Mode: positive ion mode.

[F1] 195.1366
91.0554(0.133) (C7H7+);93.0709(0.144) (C7H9+);95.0407(0.113);95.0842(0.295) (C7H11+);97.1014(0.111) (C7H13+ loss of C5H6O2);107.0842(0.087) (C8H11+ loss of C4H8O2);111.0809(0.113) (C7H11O+ loss of C5H8O);117.0722(0.140);133.1013(0.177) (C10H13+ loss of C2H6O2);147.1165(0.089) (C11H15+ loss of CH4O2);149.1057(0.151);149.1306(0.114);151.1067(0.094);159.1154(0.125) (C12H15+ loss of 2 H2O);160.1188(0.096);167.1498(0.098);177.1246(0.100);195.1373(1.000) (C12H19O2+ precursor)
Assignment: Composition C12H19O2+; not identified further. Retention 5.4 min.
Candidates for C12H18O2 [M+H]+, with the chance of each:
- Cnidilide, CCCCC1OC(=O)C2C=CCCC12, p=24%
- 9,11-dimethyl-2-oxaspiro[5.5]undec-8-en-3-one, CC1=CCC2(CCC(=O)OC2)C(C)C1, p=5%
- 3-(cyclohexylmethylidene)-5-methyloxolan-2-one, CC1CC(=CC2CCCCC2)C(=O)O1, p=4%
- other, p=67%

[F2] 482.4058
99.1179(0.032);113.1361(0.041);133.0864(0.130);161.1219(0.028);177.1097(0.092);183.2074(0.031);239.1540(0.024);283.1736(0.230) (C12H27O7+);315.2777(0.030);369.3148(0.026);421.3624(0.053);422.3563(0.043);465.2578(0.049);465.3789(1.000) (C25H53O7+ loss of NH3);466.3783(0.232) (C24H52NO7+ loss of CH4);467.3771(0.061);480.3732(0.029);482.4043(0.564) (C25H56NO7+ precursor)
Assignment: Composition C25H56NO7+; not identified further. Retention 6.8 min.

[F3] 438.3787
113.1374(0.036);133.0861(0.158);148.0636(0.041);177.1053(0.030);183.2136(0.035);195.1235(0.053) (C8H19O5+);196.1268(0.045);221.1356(0.040);239.1056(0.074);239.1479(0.269) (C10H23O6+);240.1571(0.086);277.1772(0.045);333.3002(0.030);377.3258(0.138) (C21H45O5+ loss of C2H7NO);421.3525(1.000) (C23H49O6+ loss of NH3);422.3613(0.219);423.3633(0.071);438.3743(0.246) (C23H52NO6+ precursor)
Assignment: C23H52NO6+; most likely C23H48O6 as [M+NH4]+. No structure assigned. Retention 6.8 min.
Candidates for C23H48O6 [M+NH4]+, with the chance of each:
- 2-[2-[2-[2-(2-tridecoxyethoxy)ethoxy]ethoxy]ethoxy]ethanol, CCCCCCCCCCCCCOCCOCCOCCOCCOCCO, p=37%
- CCCCCCCCCCC(C)COCCOCCOCCOCCOCCO (in silico), p=3%
- other, p=60%

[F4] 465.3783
89.0444(0.057);89.0609(0.262);99.1197(0.055);111.1161(0.066) (C8H15+);113.1328(0.066) (C8H17+);117.0906(0.072) (C6H13O2+);133.0875(0.447);177.1140(0.377);183.2151(0.117);195.1246(0.162) (C8H19O5+);221.1304(0.110);227.2403(0.094);271.2572(0.136);283.1766(1.000) (C12H27O7+);284.1797(0.129);315.2919(0.095) (C19H39O3+);377.3046(0.052) (C24H41O3+ loss of CH12O4);465.3747(0.791) (C25H53O7+ precursor)
Assignment: C25H53O7+; most likely C25H52O7 as [M+H]+. No structure assigned. Retention 6.8 min.
Candidates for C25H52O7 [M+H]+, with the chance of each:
- CCCCCCCCCCCCCOCCOCCOCCOCCOCCOCCO, p=34%
- CC(C)CCCCCCCCCCOCCOCCOCCOCCOCCOCCO, p=13%
- other, p=53%

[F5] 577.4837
123.1191(0.120);171.1053(0.183);189.1132(0.456) (C9H17O4+);195.1377(0.254) (C12H19O2+);265.2306(0.157);265.2545(0.234) (C18H33O+);277.2148(1.000) (C18H29O2+);278.2213(0.273);279.2234(0.135);293.2124(0.117) (C18H29O3+);295.2264(0.904) (C18H31O3+);296.2308(0.128);297.2338(0.107);405.3669(0.126);459.3900(0.104);559.4505(0.112);575.4132(0.127);577.4865(0.284) (C36H65O5+ precursor)
Assignment: Composition C36H65O5+; not identified further. Retention 8.4 min.

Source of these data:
Organism or sample type: Homo sapiens
Instrument: maXis
Run details: material: skin swab; treatment: decomposition of donor body outdoors; clinical group: deceased; extract: 80% methanol; method: reverse phase C18, positive ESI, maXis II
Study: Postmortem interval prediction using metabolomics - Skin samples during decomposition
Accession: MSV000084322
